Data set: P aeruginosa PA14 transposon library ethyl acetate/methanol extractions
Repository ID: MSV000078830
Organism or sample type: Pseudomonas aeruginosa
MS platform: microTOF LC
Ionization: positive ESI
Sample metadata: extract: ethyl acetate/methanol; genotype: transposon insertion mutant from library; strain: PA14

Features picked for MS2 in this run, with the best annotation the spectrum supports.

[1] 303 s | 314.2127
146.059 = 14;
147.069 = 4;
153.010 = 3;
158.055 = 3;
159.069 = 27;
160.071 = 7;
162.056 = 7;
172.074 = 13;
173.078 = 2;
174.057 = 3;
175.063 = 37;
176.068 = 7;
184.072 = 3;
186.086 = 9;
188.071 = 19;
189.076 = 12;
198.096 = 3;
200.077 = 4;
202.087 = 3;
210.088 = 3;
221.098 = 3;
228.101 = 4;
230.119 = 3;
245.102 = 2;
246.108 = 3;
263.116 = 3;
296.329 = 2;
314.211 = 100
C20H28NO2+; most likely C20H27NO2 as [M+H]+. No structure assigned. Likely class: Quinolines and derivatives.
Peak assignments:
230.119 = C14H16NO2+ loss of C6H12
228.101 = C14H14NO2+ loss of C6H14
202.087 = C12H12NO2+ loss of C8H16
188.071 = C11H10NO2+ loss of C9H18
174.057 = C10H8NO2+ loss of C10H20
172.074 = C11H10NO+ loss of C9H18O
162.056 = C9H8NO2+ loss of C11H20
146.059 = C9H8NO+ loss of C11H20O
Structure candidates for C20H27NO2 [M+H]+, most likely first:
1-hydroxy-2-[(Z)-undec-4-enyl]quinolin-4-one, CCCCCCC=CCCCc1cc(=O)c2ccccc2n1O, p=0.21
CCCCCCC=CCCCc1[nH]c2ccccc2c(=O)c1O (in silico), p=0.03
something else, p=0.76

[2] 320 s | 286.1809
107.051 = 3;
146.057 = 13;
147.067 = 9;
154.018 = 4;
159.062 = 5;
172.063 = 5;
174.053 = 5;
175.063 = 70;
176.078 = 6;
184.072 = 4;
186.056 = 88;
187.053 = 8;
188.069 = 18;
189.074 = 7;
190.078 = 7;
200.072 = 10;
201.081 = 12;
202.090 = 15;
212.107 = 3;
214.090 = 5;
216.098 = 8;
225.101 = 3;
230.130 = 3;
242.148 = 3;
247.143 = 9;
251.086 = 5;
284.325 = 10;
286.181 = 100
C18H24NO2+; most likely C18H23NO2 as [M+H]+. No structure assigned. Likely class: Quinolines and derivatives.
Peak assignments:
286.181 = C18H24NO2+ precursor
200.072 = C12H10NO2+ loss of C6H14
188.069 = C11H10NO2+ loss of C7H14
186.056 = C11H8NO2+ loss of C7H16
174.053 = C10H8NO2+ loss of C8H16
Structure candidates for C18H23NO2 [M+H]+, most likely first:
1-hydroxy-2-(non-1-en-1-yl)quinolin-4-one, CCCCCCCC=Cc1cc(=O)c2ccccc2n1O, p=0.30
CCCCCCCC=Cc1[nH]c2ccccc2c(=O)c1O (in silico), p=0.12
something else, p=0.58

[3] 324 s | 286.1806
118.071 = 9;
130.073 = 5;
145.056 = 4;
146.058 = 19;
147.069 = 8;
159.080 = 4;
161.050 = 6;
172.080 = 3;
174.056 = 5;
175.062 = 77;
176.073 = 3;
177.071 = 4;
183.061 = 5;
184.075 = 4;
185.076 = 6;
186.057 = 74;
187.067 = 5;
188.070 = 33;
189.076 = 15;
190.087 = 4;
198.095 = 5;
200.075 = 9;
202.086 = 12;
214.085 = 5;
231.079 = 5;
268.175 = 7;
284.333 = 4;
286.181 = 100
C18H24NO2+; most likely C18H23NO2 as [M+H]+. No structure assigned.
Peak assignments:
286.181 = C18H24NO2+ precursor
214.085 = C13H12NO2+ loss of C5H12
202.086 = C12H12NO2+ loss of C6H12
190.087 = C11H12NO2+ loss of C7H12
188.070 = C11H10NO2+ loss of C7H14
186.057 = C11H8NO2+ loss of C7H16
184.075 = C12H10NO+ loss of C6H14O
174.056 = C10H8NO2+ loss of C8H16
159.080 = C11H11O+ loss of C7H13NO
146.058 = C9H8NO+ loss of C9H16O
Structure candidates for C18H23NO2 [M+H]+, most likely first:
1-hydroxy-2-(non-1-en-1-yl)quinolin-4-one, CCCCCCCC=Cc1cc(=O)c2ccccc2n1O, p=0.30
CCCCCCCC=Cc1[nH]c2ccccc2c(=O)c1O (in silico), p=0.12
something else, p=0.58

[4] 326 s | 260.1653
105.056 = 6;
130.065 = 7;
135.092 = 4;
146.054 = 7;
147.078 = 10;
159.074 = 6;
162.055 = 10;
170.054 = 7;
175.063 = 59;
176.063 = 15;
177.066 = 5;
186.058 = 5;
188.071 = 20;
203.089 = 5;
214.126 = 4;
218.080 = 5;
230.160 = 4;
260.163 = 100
C16H22NO2+; most likely C16H21NO2 as [M+H]+. No structure assigned.
Peak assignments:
260.163 = C16H22NO2+ precursor
188.071 = C11H10NO2+ loss of C5H12
162.055 = C9H8NO2+ loss of C7H14
130.065 = C9H8N+ loss of C7H14O2
Structure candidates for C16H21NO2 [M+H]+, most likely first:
2-heptyl-3-hydroxy-4(1H)-Quinolone, CCCCCCCc1nc2ccccc2c(O)c1O, p=0.10
something else, p=0.90

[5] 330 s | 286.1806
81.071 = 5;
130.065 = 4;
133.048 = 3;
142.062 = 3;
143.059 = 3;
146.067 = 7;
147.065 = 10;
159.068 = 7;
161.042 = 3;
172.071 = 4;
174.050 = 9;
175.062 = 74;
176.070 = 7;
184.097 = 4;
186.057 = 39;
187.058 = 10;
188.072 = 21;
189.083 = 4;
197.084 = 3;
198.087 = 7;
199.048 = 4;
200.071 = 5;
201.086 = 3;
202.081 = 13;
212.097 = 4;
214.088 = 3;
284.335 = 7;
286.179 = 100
C18H24NO2+; most likely C18H23NO2 as [M+H]+. No structure assigned.
Peak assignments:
286.179 = C18H24NO2+ precursor
214.088 = C13H12NO2+ loss of C5H12
200.071 = C12H10NO2+ loss of C6H14
188.072 = C11H10NO2+ loss of C7H14
186.057 = C11H8NO2+ loss of C7H16
176.070 = C10H10NO2+ loss of C8H14
130.065 = C9H8N+ loss of C9H16O2
81.071 = C6H9+
Structure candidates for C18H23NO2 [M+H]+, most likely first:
1-hydroxy-2-(non-1-en-1-yl)quinolin-4-one, CCCCCCCC=Cc1cc(=O)c2ccccc2n1O, p=0.30
CCCCCCCC=Cc1[nH]c2ccccc2c(=O)c1O (in silico), p=0.12
something else, p=0.58

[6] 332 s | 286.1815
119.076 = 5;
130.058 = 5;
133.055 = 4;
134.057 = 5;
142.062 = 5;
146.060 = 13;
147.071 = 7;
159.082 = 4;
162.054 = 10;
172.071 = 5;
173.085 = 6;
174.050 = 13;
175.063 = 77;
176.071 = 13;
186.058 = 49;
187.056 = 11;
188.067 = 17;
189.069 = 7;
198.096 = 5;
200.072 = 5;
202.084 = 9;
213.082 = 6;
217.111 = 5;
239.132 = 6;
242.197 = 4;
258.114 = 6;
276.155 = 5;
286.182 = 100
C18H24NO2+; most likely C18H23NO2 as [M+H]+. No structure assigned.
Peak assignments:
286.182 = C18H24NO2+ precursor
202.084 = C12H12NO2+ loss of C6H12
200.072 = C12H10NO2+ loss of C6H14
176.071 = C10H10NO2+ loss of C8H14
162.054 = C9H8NO2+ loss of C9H16
159.082 = C11H11O+ loss of C7H13NO
146.060 = C9H8NO+ loss of C9H16O
Structure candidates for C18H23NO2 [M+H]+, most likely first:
1-hydroxy-2-(non-1-en-1-yl)quinolin-4-one, CCCCCCCC=Cc1cc(=O)c2ccccc2n1O, p=0.30
CCCCCCCC=Cc1[nH]c2ccccc2c(=O)c1O (in silico), p=0.12
something else, p=0.58

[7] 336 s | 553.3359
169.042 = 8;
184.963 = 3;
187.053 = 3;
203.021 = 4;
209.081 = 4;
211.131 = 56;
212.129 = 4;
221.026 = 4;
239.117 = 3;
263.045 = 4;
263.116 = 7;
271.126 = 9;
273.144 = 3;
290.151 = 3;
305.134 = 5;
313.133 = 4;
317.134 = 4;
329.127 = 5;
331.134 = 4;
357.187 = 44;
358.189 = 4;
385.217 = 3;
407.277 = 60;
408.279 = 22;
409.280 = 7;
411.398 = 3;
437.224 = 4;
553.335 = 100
C28H50NaO9+; most likely C28H50O9 as [M+Na]+. No structure assigned.
Peak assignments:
553.335 = C28H50NaO9+ precursor
407.277 = C22H40NaO5+ loss of C6H10O4
385.217 = C18H34NaO7+ loss of C10H16O2
331.134 = C13H24NaO8+
329.127 = C15H21O8+
305.134 = C15H22NaO5+
273.144 = C15H22NaO3+
221.026 = C5H10NaO8+
209.081 = C11H13O4+
Structure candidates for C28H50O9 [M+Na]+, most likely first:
CCCCCCC=CCC(CC(=O)OC(CCCCCCC)CC(=O)O)OC1OC(C)C(O)C(O)C1O, p=0.12
CCCCCCCC=CC(CC(=O)O)OC(=O)CC(CCCCCCC)OC1OC(C)C(O)C(O)C1O (in silico), p=0.11
something else, p=0.77

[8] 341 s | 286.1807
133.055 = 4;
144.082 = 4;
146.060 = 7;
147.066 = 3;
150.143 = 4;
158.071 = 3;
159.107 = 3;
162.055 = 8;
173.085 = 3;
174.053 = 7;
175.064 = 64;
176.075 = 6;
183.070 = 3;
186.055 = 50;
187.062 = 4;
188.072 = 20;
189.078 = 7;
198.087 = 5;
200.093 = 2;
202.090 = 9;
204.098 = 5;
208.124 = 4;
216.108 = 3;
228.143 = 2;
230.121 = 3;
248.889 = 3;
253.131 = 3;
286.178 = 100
C18H24NO2+; most likely C18H23NO2 as [M+H]+. No structure assigned.
Peak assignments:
286.178 = C18H24NO2+ precursor
188.072 = C11H10NO2+ loss of C7H14
186.055 = C11H8NO2+ loss of C7H16
162.055 = C9H8NO2+ loss of C9H16
146.060 = C9H8NO+ loss of C9H16O
144.082 = C10H10N+ loss of C8H14O2
Structure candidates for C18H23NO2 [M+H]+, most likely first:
1-hydroxy-2-(non-1-en-1-yl)quinolin-4-one, CCCCCCCC=Cc1cc(=O)c2ccccc2n1O, p=0.30
CCCCCCCC=Cc1[nH]c2ccccc2c(=O)c1O (in silico), p=0.12
something else, p=0.58

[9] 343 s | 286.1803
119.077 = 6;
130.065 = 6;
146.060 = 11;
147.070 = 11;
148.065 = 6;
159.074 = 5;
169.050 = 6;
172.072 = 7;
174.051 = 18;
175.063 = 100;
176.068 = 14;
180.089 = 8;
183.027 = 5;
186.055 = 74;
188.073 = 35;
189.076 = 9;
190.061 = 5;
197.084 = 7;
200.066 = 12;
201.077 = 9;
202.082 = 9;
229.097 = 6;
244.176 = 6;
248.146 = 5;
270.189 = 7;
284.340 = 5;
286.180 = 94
C18H24NO2+; most likely C18H23NO2 as [M+H]+. No structure assigned. Likely class: Quinolines and derivatives.
Peak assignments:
286.180 = C18H24NO2+ precursor
186.055 = C11H8NO2+ loss of C7H16
146.060 = C9H8NO+ loss of C9H16O
130.065 = C9H8N+ loss of C9H16O2
Structure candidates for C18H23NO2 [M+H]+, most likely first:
1-hydroxy-2-(non-1-en-1-yl)quinolin-4-one, CCCCCCCC=Cc1cc(=O)c2ccccc2n1O, p=0.30
CCCCCCCC=Cc1[nH]c2ccccc2c(=O)c1O (in silico), p=0.12
something else, p=0.58

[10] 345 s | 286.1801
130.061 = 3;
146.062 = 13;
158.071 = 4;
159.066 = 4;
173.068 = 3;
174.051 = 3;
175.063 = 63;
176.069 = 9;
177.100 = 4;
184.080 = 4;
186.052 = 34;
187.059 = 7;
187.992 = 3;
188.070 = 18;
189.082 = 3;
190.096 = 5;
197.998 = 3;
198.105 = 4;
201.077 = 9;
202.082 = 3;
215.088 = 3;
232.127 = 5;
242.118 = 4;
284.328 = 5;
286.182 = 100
C18H24NO2+; most likely C18H23NO2 as [M+H]+. No structure assigned.
Peak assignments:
286.182 = C18H24NO2+ precursor
242.118 = C15H16NO2+ loss of C3H8
188.070 = C11H10NO2+ loss of C7H14
Structure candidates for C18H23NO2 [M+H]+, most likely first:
1-hydroxy-2-(non-1-en-1-yl)quinolin-4-one, CCCCCCCC=Cc1cc(=O)c2ccccc2n1O, p=0.30
CCCCCCCC=Cc1[nH]c2ccccc2c(=O)c1O (in silico), p=0.12
something else, p=0.58

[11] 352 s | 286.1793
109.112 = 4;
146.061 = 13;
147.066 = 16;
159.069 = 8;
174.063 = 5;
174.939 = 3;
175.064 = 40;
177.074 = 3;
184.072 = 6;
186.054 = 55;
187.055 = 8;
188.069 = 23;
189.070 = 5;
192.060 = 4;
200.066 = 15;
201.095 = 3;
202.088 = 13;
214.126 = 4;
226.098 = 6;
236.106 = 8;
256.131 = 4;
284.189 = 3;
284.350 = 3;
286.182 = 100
C18H24NO2+; most likely C18H23NO2 as [M+H]+. No structure assigned. Likely class: Quinolines and derivatives.
Peak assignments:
286.182 = C18H24NO2+ precursor
256.131 = C16H18NO2+ loss of C2H6
202.088 = C12H12NO2+ loss of C6H12
188.069 = C11H10NO2+ loss of C7H14
186.054 = C11H8NO2+ loss of C7H16
146.061 = C9H8NO+ loss of C9H16O
Structure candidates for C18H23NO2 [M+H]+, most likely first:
1-hydroxy-2-(non-1-en-1-yl)quinolin-4-one, CCCCCCCC=Cc1cc(=O)c2ccccc2n1O, p=0.30
CCCCCCCC=Cc1[nH]c2ccccc2c(=O)c1O (in silico), p=0.07
something else, p=0.63

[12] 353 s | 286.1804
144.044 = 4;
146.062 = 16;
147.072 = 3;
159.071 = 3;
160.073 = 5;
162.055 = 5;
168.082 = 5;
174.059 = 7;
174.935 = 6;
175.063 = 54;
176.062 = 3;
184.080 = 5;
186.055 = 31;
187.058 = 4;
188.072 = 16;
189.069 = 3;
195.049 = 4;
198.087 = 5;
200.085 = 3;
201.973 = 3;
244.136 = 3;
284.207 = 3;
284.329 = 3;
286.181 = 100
C18H24NO2+; most likely C18H23NO2 as [M+H]+. No structure assigned.
Peak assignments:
286.181 = C18H24NO2+ precursor
244.136 = C15H18NO2+ loss of C3H6
188.072 = C11H10NO2+ loss of C7H14
186.055 = C11H8NO2+ loss of C7H16
168.082 = C12H10N+ loss of C6H14O2
162.055 = C9H8NO2+ loss of C9H16
146.062 = C9H8NO+ loss of C9H16O
144.044 = C9H6NO+ loss of C9H18O
Structure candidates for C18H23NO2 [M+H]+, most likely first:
1-hydroxy-2-(non-1-en-1-yl)quinolin-4-one, CCCCCCCC=Cc1cc(=O)c2ccccc2n1O, p=0.25
CCCCCCCC=Cc1[nH]c2ccccc2c(=O)c1O (in silico), p=0.09
something else, p=0.66

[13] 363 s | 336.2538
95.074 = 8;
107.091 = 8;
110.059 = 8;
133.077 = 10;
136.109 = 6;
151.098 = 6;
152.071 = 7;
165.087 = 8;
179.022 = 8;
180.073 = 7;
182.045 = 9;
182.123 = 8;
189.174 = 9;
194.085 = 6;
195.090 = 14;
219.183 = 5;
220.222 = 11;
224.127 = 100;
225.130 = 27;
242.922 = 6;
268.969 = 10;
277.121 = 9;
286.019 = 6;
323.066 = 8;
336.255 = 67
The ion is C20H34NO3+.
Peak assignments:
336.255 = C20H34NO3+ precursor
224.127 = C12H18NO3+ loss of C8H16
152.071 = C8H10NO2+ loss of C12H24O
110.059 = C6H8NO+

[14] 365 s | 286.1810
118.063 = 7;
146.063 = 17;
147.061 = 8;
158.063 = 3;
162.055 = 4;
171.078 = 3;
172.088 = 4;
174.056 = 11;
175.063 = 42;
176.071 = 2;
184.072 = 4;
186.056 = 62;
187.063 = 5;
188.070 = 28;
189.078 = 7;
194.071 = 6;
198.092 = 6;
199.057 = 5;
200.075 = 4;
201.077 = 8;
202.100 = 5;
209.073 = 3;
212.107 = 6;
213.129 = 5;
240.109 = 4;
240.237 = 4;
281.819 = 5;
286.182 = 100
C18H24NO2+; most likely C18H23NO2 as [M+H]+. No structure assigned.
Peak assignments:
286.182 = C18H24NO2+ precursor
213.129 = C15H17O+ loss of C3H7NO
212.107 = C14H14NO+ loss of C4H10O
198.092 = C13H12NO+ loss of C5H12O
188.070 = C11H10NO2+ loss of C7H14
186.056 = C11H8NO2+ loss of C7H16
174.056 = C10H8NO2+ loss of C8H16
162.055 = C9H8NO2+ loss of C9H16
118.063 = C8H8N+ loss of C10H16O2
Structure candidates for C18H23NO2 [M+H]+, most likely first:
1-hydroxy-2-(non-1-en-1-yl)quinolin-4-one, CCCCCCCC=Cc1cc(=O)c2ccccc2n1O, p=0.30
CCCCCCCC=Cc1[nH]c2ccccc2c(=O)c1O (in silico), p=0.12
something else, p=0.58

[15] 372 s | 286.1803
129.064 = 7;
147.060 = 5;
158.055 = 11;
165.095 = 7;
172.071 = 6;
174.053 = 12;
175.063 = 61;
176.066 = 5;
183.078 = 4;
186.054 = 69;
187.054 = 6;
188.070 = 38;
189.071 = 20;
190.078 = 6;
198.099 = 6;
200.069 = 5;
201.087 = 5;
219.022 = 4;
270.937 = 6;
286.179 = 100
C18H24NO2+; most likely C18H23NO2 as [M+H]+. No structure assigned.
Peak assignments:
286.179 = C18H24NO2+ precursor
200.069 = C12H10NO2+ loss of C6H14
188.070 = C11H10NO2+ loss of C7H14
186.054 = C11H8NO2+ loss of C7H16
174.053 = C10H8NO2+ loss of C8H16
Structure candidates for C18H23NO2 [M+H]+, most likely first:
1-hydroxy-2-(non-1-en-1-yl)quinolin-4-one, CCCCCCCC=Cc1cc(=O)c2ccccc2n1O, p=0.30
CCCCCCCC=Cc1[nH]c2ccccc2c(=O)c1O (in silico), p=0.08
something else, p=0.62

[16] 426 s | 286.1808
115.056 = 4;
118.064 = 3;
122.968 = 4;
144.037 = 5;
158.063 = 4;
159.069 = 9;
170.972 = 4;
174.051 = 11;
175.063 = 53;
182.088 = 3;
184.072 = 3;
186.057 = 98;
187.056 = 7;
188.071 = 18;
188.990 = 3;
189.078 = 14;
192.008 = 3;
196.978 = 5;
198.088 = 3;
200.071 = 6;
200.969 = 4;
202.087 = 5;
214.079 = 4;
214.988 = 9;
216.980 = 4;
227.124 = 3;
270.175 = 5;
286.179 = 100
C18H24NO2+; most likely C18H23NO2 as [M+H]+. No structure assigned.
Peak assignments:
286.179 = C18H24NO2+ precursor
202.087 = C12H12NO2+ loss of C6H12
200.071 = C12H10NO2+ loss of C6H14
188.071 = C11H10NO2+ loss of C7H14
186.057 = C11H8NO2+ loss of C7H16
Structure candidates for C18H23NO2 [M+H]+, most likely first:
1-hydroxy-2-(non-1-en-1-yl)quinolin-4-one, CCCCCCCC=Cc1cc(=O)c2ccccc2n1O, p=0.30
CCCCCCCC=Cc1[nH]c2ccccc2c(=O)c1O (in silico), p=0.12
something else, p=0.58

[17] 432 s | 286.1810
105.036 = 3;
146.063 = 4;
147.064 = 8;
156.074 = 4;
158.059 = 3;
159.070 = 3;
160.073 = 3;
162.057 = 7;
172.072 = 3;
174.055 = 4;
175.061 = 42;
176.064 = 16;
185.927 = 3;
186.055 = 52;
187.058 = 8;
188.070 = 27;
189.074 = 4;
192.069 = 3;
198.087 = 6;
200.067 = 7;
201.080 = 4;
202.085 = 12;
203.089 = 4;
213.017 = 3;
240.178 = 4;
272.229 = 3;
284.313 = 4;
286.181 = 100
C18H24NO2+; most likely C18H23NO2 as [M+H]+. No structure assigned. Likely class: Quinolines and derivatives.
Peak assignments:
286.181 = C18H24NO2+ precursor
202.085 = C12H12NO2+ loss of C6H12
188.070 = C11H10NO2+ loss of C7H14
186.055 = C11H8NO2+ loss of C7H16
174.055 = C10H8NO2+ loss of C8H16
158.059 = C10H8NO+ loss of C8H16O
Structure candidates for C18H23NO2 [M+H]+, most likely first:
1-hydroxy-2-(non-1-en-1-yl)quinolin-4-one, CCCCCCCC=Cc1cc(=O)c2ccccc2n1O, p=0.30
CCCCCCCC=Cc1[nH]c2ccccc2c(=O)c1O (in silico), p=0.12
something else, p=0.58

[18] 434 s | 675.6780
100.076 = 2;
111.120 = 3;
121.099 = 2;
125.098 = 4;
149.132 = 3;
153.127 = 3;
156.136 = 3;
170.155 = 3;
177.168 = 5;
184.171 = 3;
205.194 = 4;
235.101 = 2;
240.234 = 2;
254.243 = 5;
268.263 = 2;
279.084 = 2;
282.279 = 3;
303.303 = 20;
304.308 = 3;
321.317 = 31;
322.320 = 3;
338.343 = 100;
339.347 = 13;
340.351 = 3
The ion is C44H87N2O2+. Likely class: Fatty Acyls.
Peak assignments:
338.343 = C22H44NO+
321.317 = C22H41O+

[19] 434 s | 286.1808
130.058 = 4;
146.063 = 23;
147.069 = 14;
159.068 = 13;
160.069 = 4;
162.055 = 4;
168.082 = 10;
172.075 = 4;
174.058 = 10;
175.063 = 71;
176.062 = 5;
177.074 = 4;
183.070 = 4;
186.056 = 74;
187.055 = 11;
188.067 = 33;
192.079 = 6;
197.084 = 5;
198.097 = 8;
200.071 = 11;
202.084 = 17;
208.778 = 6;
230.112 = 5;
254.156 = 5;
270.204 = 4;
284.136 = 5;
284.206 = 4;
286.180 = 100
C18H24NO2+; most likely C18H23NO2 as [M+H]+. No structure assigned.
Peak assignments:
286.180 = C18H24NO2+ precursor
254.156 = C17H20NO+ loss of CH4O
202.084 = C12H12NO2+ loss of C6H12
200.071 = C12H10NO2+ loss of C6H14
186.056 = C11H8NO2+ loss of C7H16
172.075 = C11H10NO+ loss of C7H14O
168.082 = C12H10N+ loss of C6H14O2
162.055 = C9H8NO2+ loss of C9H16
Structure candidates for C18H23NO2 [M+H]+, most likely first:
1-hydroxy-2-(non-1-en-1-yl)quinolin-4-one, CCCCCCCC=Cc1cc(=O)c2ccccc2n1O, p=0.30
CCCCCCCC=Cc1[nH]c2ccccc2c(=O)c1O (in silico), p=0.12
something else, p=0.58

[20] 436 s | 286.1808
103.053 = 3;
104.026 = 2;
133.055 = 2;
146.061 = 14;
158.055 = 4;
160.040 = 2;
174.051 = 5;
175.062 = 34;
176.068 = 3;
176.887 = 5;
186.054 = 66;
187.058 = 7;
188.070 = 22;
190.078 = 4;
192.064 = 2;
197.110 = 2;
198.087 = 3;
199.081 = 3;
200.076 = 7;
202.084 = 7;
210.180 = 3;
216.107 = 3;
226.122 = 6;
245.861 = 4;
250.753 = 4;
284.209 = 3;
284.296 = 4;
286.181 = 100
C18H24NO2+; most likely C18H23NO2 as [M+H]+. No structure assigned.
Peak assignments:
286.181 = C18H24NO2+ precursor
226.122 = C15H16NO+ loss of C3H8O
202.084 = C12H12NO2+ loss of C6H12
188.070 = C11H10NO2+ loss of C7H14
186.054 = C11H8NO2+ loss of C7H16
146.061 = C9H8NO+ loss of C9H16O
103.053 = C8H7+ loss of C10H17NO2
Structure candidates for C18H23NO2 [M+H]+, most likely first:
1-hydroxy-2-(non-1-en-1-yl)quinolin-4-one, CCCCCCCC=Cc1cc(=O)c2ccccc2n1O, p=0.30
CCCCCCCC=Cc1[nH]c2ccccc2c(=O)c1O (in silico), p=0.12
something else, p=0.58

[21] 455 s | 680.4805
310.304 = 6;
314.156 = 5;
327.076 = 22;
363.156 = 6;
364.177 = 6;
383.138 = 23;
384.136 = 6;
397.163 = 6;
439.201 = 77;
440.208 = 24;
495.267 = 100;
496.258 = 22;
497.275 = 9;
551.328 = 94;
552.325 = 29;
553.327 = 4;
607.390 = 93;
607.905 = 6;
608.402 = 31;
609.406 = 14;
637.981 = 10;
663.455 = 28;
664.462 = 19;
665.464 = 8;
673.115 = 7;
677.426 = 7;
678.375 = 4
The ion is C42H67NO4P+.
Peak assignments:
663.455 = C42H64O4P+ loss of NH3
607.390 = C38H56O4P+ loss of C4H11N
552.325 = C33H47NO4P+ loss of C9H20
551.328 = C34H48O4P+ loss of C8H19N
496.258 = C29H39NO4P+ loss of C13H28
495.267 = C30H40O4P+ loss of C12H27N
439.201 = C26H32O4P+
384.136 = C21H23NO4P+
383.138 = C22H24O4P+
327.076 = C18H16O4P+
314.156 = C22H20NO+

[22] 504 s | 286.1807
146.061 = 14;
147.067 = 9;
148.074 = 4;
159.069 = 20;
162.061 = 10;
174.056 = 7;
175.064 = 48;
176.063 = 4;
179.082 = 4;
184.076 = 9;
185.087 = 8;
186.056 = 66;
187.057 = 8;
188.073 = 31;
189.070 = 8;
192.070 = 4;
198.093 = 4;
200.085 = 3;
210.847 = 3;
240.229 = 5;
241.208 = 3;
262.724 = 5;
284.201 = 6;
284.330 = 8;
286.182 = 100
C18H24NO2+; most likely C18H23NO2 as [M+H]+. No structure assigned.
Peak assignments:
286.182 = C18H24NO2+ precursor
198.093 = C13H12NO+ loss of C5H12O
186.056 = C11H8NO2+ loss of C7H16
184.076 = C12H10NO+ loss of C6H14O
174.056 = C10H8NO2+ loss of C8H16
148.074 = C9H10NO+ loss of C9H14O
146.061 = C9H8NO+ loss of C9H16O
Structure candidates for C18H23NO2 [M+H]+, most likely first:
1-hydroxy-2-(non-1-en-1-yl)quinolin-4-one, CCCCCCCC=Cc1cc(=O)c2ccccc2n1O, p=0.30
CCCCCCCC=Cc1[nH]c2ccccc2c(=O)c1O (in silico), p=0.12
something else, p=0.58
